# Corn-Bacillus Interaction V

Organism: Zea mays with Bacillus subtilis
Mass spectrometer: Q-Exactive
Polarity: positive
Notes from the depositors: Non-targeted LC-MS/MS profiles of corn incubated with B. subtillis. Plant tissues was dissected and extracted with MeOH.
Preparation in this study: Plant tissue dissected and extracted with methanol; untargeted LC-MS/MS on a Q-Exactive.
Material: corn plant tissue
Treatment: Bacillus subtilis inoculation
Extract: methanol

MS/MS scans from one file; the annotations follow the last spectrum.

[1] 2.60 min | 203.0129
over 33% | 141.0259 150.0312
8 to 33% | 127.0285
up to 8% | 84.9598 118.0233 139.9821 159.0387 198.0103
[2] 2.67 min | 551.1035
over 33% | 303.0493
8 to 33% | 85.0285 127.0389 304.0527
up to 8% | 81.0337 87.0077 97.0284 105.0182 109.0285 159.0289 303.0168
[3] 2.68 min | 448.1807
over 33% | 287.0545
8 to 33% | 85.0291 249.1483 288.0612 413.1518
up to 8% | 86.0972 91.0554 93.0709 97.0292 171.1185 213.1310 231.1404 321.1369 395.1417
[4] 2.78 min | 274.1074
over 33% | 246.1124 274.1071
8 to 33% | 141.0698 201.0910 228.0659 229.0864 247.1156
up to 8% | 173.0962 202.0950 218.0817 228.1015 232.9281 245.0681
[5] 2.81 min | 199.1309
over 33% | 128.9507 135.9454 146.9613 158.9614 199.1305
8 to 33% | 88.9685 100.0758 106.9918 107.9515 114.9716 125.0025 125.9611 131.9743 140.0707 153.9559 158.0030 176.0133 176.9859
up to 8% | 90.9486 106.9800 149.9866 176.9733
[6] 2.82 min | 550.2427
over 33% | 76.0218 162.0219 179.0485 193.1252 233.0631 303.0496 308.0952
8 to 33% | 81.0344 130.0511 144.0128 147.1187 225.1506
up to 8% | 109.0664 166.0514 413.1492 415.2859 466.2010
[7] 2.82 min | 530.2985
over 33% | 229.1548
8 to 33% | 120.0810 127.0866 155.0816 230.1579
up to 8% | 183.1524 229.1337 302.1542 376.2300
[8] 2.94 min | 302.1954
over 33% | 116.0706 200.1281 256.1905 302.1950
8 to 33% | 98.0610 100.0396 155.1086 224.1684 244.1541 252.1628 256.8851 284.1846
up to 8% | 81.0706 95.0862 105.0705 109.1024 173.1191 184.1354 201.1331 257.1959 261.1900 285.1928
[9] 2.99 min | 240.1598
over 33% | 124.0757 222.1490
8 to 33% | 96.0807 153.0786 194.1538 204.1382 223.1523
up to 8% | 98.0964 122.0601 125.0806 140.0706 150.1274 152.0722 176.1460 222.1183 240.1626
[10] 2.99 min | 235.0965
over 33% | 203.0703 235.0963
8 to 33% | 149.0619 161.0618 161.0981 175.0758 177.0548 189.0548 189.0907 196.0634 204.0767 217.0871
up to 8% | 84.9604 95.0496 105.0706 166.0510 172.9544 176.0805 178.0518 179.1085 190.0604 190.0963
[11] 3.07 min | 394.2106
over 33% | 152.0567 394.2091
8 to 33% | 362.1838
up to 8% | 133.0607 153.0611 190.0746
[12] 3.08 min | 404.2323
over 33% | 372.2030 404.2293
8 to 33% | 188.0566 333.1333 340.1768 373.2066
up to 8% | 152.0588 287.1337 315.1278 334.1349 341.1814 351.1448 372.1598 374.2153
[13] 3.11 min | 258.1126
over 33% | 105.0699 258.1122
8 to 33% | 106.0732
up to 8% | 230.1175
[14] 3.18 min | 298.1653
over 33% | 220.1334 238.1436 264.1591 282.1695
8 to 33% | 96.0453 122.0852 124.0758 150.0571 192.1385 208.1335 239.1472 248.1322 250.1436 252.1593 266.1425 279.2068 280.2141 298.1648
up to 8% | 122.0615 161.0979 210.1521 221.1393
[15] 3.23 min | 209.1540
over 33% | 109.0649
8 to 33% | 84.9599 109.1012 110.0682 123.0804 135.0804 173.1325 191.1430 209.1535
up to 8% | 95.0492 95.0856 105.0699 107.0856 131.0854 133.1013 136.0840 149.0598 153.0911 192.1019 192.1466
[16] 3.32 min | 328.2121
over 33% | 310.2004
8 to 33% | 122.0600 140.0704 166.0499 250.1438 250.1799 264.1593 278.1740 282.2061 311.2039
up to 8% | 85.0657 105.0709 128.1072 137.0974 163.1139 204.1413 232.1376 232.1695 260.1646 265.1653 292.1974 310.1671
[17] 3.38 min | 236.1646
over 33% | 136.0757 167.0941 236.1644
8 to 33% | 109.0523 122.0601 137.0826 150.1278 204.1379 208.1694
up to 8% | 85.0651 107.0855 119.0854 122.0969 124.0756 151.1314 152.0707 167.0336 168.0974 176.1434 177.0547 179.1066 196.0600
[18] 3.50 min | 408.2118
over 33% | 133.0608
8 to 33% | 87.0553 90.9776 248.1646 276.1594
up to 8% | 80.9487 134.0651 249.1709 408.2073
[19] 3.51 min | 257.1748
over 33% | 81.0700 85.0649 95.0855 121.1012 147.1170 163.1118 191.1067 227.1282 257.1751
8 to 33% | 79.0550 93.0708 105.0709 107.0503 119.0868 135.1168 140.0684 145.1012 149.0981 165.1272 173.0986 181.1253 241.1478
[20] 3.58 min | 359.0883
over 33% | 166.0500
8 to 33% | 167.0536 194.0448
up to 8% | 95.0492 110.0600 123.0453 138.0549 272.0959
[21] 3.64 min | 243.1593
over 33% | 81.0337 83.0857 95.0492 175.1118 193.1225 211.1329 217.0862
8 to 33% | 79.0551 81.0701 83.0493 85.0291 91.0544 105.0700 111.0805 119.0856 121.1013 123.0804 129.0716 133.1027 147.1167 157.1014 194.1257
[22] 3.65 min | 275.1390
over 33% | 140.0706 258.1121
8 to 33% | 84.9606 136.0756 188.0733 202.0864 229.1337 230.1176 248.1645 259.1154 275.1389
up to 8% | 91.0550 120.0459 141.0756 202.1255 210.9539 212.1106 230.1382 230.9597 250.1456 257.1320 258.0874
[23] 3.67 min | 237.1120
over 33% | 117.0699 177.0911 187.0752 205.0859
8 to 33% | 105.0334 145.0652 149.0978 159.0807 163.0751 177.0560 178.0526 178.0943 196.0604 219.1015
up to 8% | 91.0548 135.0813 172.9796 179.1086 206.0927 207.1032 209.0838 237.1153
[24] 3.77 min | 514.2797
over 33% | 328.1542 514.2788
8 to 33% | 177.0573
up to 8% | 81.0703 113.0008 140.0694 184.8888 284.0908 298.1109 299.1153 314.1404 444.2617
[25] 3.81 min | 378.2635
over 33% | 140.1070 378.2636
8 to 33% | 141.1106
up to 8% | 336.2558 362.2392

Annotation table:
1 (203.0129): Unknown.
2 (551.1035): C24H23O15+; most likely C24H22O15 as [M+H]+. No structure assigned. Likely class: Flavonoids. (p = 0.97).
Assigned peaks: 85.0285 C4H5O2+; 109.0285 C6H5O2+; 127.0389 C6H7O3+; 159.0289 C6H7O5+; 303.0493 C15H11O7+
3 (448.1807): Unknown.
4 (274.1074): Composition C15H16NO4+; not identified further. (p = 1.00).
Assigned peaks: 141.0698 C11H9+; 201.0910 C13H13O2+; 218.0817 C12H12NO3+; 228.0659 C13H10NO3+; 228.1015 C14H14NO2+; 229.0864 C14H13O3+; 246.1124 C14H16NO3+; 274.1071 precursor
5 (199.1309): Not annotated.
6 (550.2427): C23H40N3O10S+; most likely C23H39N3O10S as [M+H]+. No structure assigned. Likely class: Carboxylic acids and derivatives.
Assigned peaks: 76.0218 C2H6NS+; 81.0344 C5H5O+; 162.0219 C5H8NO3S+; 193.1252 C9H21O2S+; 225.1506 C16H19N+•; 233.0631 C13H13O2S+; 303.0496 C7H15N2O9S+; 413.1492 C16H29O10S+; 466.2010 C22H32N3O6S+
7 (530.2985): C27H40N5O6+; most likely C27H39N5O6 as [M+H]+. No structure assigned. Likely class: Polypeptides. (p = 0.98).
Structure candidates for C27H39N5O6 [M+H]+, most likely first: CCC(C)C(NC(=O)C1CCCN1C(=O)C(Cc1ccccc1)NC(=O)C1CCCN1C(=O)CN)C(=O)O (0.49); CC(C)CC(NC(=O)C1CCCN1C(=O)C(Cc1ccccc1)NC(=O)C1CCCN1C(=O)CN)C(=O)O (0.21); none of these (0.30)
Assigned peaks: 120.0810 C8H10N+; 127.0866 C6H11N2O+; 155.0816 C7H11N2O2+; 229.1337 C14H17N2O+; 229.1548 C11H21N2O3+
8 (302.1954): Formula C15H27NO5 ([M+H]+), rings plus double bonds: 3. No structure assigned.
Assigned peaks: 81.0706 C6H9+; 95.0862 C7H11+; 98.0610 C5H8NO+; 100.0396 C4H6NO2+; 105.0705 C8H9+; 116.0706 C5H10NO2+; 200.1281 C10H18NO3+; 244.1541 C12H22NO4+; 256.1905 C14H26NO3+; 284.1846 C15H26NO4+; 302.1950 precursor
9 (240.1598): C13H22NO3+; most likely C13H21NO3 as [M+H]+. No structure assigned. (p = 0.94).
Assigned peaks: 96.0807 C6H10N+; 98.0964 C6H12N+; 122.0601 C7H8NO+; 124.0757 C7H10NO+; 140.0706 C7H10NO2+; 150.1274 C10H16N+; 194.1538 C12H20NO+; 204.1382 C13H18NO+; 222.1490 C13H20NO2+
10 (235.0965): C13H15O4+; most likely C13H14O4 as [M+H]+. No structure assigned. (p = 0.91).
Assigned peaks: 175.0758 C11H11O2+; 177.0548 C10H9O3+; 189.0548 C11H9O3+; 189.0907 C12H13O2+; 203.0703 C12H11O3+; 217.0871 C13H13O3+; 235.0963 precursor
11 (394.2106): C18H28N5O5+; most likely C18H27N5O5 as [M+H]+. No structure assigned. Likely class: Purine nucleosides.
Structure candidates for C18H27N5O5 [M+H]+, most likely first: CCCCCCCC(=O)Nc1nc2c(ncn2C2CC(O)C(CO)O2)c(=O)[nH]1 (in silico) (0.15); CCCCCCCC(=O)C1(n2cnc3c(=O)[nH]c(N)nc32)CC(O)C(CO)O1 (0.04); Nc1nc2c(ncn2CCC(CO)(CO)COC(=O)C2CCCCC2)c(=O)[nH]1 (0.04); none of these (0.77)
Assigned peaks: 133.0607 C4H9N2O3+; 152.0567 C5H6N5O+; 362.1838 C17H24N5O4+; 394.2091 precursor
12 (404.2323): Not annotated.
13 (258.1126): Composition C15H16NO3+; not identified further.
Assigned peaks: 105.0699 C8H9+; 230.1175 C14H16NO2+; 258.1122 precursor
14 (298.1653): Composition C15H24NO5+; not identified further. (p = 0.96).
Assigned peaks: 96.0453 C5H6NO+; 124.0758 C7H10NO+; 192.1385 C12H18NO+; 208.1335 C12H18NO2+; 220.1334 C13H18NO2+; 238.1436 C13H20NO3+; 250.1436 C14H20NO3+; 252.1593 C14H22NO3+; 298.1648 precursor
15 (209.1540): Composition C13H21O2+; not identified further.
Assigned peaks: 95.0856 C7H11+; 107.0856 C8H11+; 109.0649 C7H9O+; 109.1012 C8H13+; 123.0804 C8H11O+; 131.0854 C10H11+; 135.0804 C9H11O+; 153.0911 C9H13O2+; 173.1325 C13H17+; 191.1430 C13H19O+; 209.1535 precursor
16 (328.2121): Composition C17H30NO5+; not identified further. (p = 0.99).
Assigned peaks: 105.0709 C8H9+; 122.0600 C7H8NO+; 128.1072 C7H14NO+; 140.0704 C7H10NO2+; 166.0499 C8H8NO3+; 232.1695 C15H22NO+; 250.1438 C14H20NO3+; 250.1799 C15H24NO2+; 260.1646 C16H22NO2+; 264.1593 C15H22NO3+; 278.1740 C16H24NO3+; 282.2061 C16H28NO3+; 310.2004 C17H28NO4+
17 (236.1646): Composition C14H22NO2+; not identified further.
Assigned peaks: 85.0651 C5H9O+; 122.0601 C7H8NO+; 124.0756 C7H10NO+; 136.0757 C8H10NO+; 137.0826 C8H11NO+•; 150.1278 C10H16N+; 152.0707 C8H10NO2+; 167.0941 C9H13NO2+•; 176.1434 C12H18N+; 204.1379 C13H18NO+; 208.1694 C13H22NO+; 236.1644 precursor
18 (408.2118): Unassigned.
19 (257.1748): Composition C14H25O4+; not identified further. (p = 0.99).
Assigned peaks: 79.0550 C6H7+; 81.0700 C6H9+; 85.0649 C5H9O+; 93.0708 C7H9+; 95.0855 C7H11+; 105.0709 C8H9+; 121.1012 C9H13+; 135.1168 C10H15+; 145.1012 C11H13+; 147.1170 C11H15+; 163.1118 C11H15O+; 165.1272 C11H17O+; 191.1067 C12H15O2+; 227.1282 C12H19O4+; 257.1751 precursor
20 (359.0883): No confident match or formula.
21 (243.1593): C13H23O4+; most likely C13H22O4 as [M+H]+. No structure assigned. (p = 0.95).
Assigned peaks: 79.0551 C6H7+; 81.0337 C5H5O+; 81.0701 C6H9+; 83.0493 C5H7O+; 83.0857 C6H11+; 85.0291 C4H5O2+; 91.0544 C7H7+; 95.0492 C6H7O+; 105.0700 C8H9+; 111.0805 C7H11O+; 119.0856 C9H11+; 121.1013 C9H13+; 123.0804 C8H11O+; 147.1167 C11H15+; 157.1014 C12H13+; 175.1118 C12H15O+; 193.1225 C12H17O2+; 211.1329 C12H19O3+
22 (275.1390): Composition C15H19N2O3+; not identified further. (p = 0.98).
Assigned peaks: 91.0550 C7H7+; 136.0756 C8H10NO+; 140.0706 C7H10NO2+; 202.0864 C12H12NO2+; 229.1337 C14H17N2O+; 230.1176 C14H16NO2+; 258.1121 C15H16NO3+; 275.1389 precursor
23 (237.1120): Composition C13H17O4+; not identified further. (p = 1.00).
Assigned peaks: 105.0334 C7H5O+; 117.0699 C9H9+; 135.0813 C9H11O+; 145.0652 C10H9O+; 159.0807 C11H11O+; 163.0751 C10H11O2+; 177.0911 C11H13O2+; 187.0752 C12H11O2+; 205.0859 C12H13O3+; 219.1015 C13H15O3+
24 (514.2797): No confident match or formula.
25 (378.2635): Composition C22H36NO4+; not identified further. (p = 0.99).
Assigned peaks: 140.1070 C8H14NO+; 378.2636 precursor
